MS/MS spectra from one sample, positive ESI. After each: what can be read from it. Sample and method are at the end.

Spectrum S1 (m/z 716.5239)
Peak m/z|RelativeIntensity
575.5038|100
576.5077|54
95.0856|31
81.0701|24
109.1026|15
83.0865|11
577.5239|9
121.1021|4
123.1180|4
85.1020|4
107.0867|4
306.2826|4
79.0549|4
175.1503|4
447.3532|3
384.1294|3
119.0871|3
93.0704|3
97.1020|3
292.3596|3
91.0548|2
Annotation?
Level 3: PE 34:2 | C39H74NO8P | [M+H]+. Sum composition; the individual chains are not resolved. It comes off at 3.5 min.
Annotated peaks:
575.5038 C37H67O4+
121.1021 C9H13+
95.0856 C7H11+
83.0865 C6H11+
81.0701 C6H9+

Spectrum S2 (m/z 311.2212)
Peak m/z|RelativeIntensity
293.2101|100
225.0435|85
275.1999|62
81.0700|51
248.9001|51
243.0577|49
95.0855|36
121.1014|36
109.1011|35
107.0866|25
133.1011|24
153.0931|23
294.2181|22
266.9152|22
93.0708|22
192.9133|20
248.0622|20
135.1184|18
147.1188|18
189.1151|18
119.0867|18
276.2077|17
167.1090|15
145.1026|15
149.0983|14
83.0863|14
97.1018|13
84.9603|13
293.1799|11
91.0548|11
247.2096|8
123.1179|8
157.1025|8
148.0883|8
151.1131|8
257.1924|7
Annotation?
Ion formula C18H31O4+; adduct and structure open. It comes off at 3.7 min.
Annotated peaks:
294.2181 C18H30O3+•
293.2101 C18H29O3+
276.2077 C18H28O2+•
275.1999 C18H27O2+
133.1011 C10H13+
121.1014 C9H13+
109.1011 C8H13+
97.1018 C7H13+
95.0855 C7H11+
93.0708 C7H9+
91.0548 C7H7+
83.0863 C6H11+
81.0700 C6H9+

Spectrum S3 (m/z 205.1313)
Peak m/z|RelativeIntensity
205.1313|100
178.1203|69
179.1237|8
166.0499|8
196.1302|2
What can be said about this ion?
Ion formula C10H18N2NaO+; adduct and structure open. It comes off at 2.9 min.
Annotated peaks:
205.1313 precursor
178.1203 C9H17NNaO+

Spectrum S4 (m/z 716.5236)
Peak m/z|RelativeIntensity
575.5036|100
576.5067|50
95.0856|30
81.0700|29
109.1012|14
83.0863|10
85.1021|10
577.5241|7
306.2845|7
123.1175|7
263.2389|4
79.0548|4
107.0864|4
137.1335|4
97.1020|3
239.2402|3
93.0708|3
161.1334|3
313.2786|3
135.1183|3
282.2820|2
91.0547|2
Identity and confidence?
Lipid: PE 34:2 (C39H74NO8P, [M+H]+). It comes off at 3.7 min.
Annotated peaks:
575.5036 C37H67O4+
123.1175 C9H15+
109.1012 C8H13+
95.0856 C7H11+
85.1021 C6H13+
83.0863 C6H11+
81.0700 C6H9+

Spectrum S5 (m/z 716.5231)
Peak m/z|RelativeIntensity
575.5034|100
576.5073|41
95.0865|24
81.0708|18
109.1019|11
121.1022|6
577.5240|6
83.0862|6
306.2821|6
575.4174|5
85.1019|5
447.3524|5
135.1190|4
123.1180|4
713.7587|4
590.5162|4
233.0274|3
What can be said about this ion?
phosphatidylethanolamine; PE 34:2; C39H74NO8P; [M+H]+. It comes off at 3.5 min.
Annotated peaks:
575.5034 C37H67O4+
109.1019 C8H13+
95.0865 C7H11+
85.1019 C6H13+
83.0862 C6H11+
81.0708 C6H9+

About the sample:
Source: Zea mays
MS platform: Q-Exactive
Preparation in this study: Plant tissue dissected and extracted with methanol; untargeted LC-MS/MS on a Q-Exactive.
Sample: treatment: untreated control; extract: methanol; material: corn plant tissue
Study: Corn-Bacillus Interaction V
Accession: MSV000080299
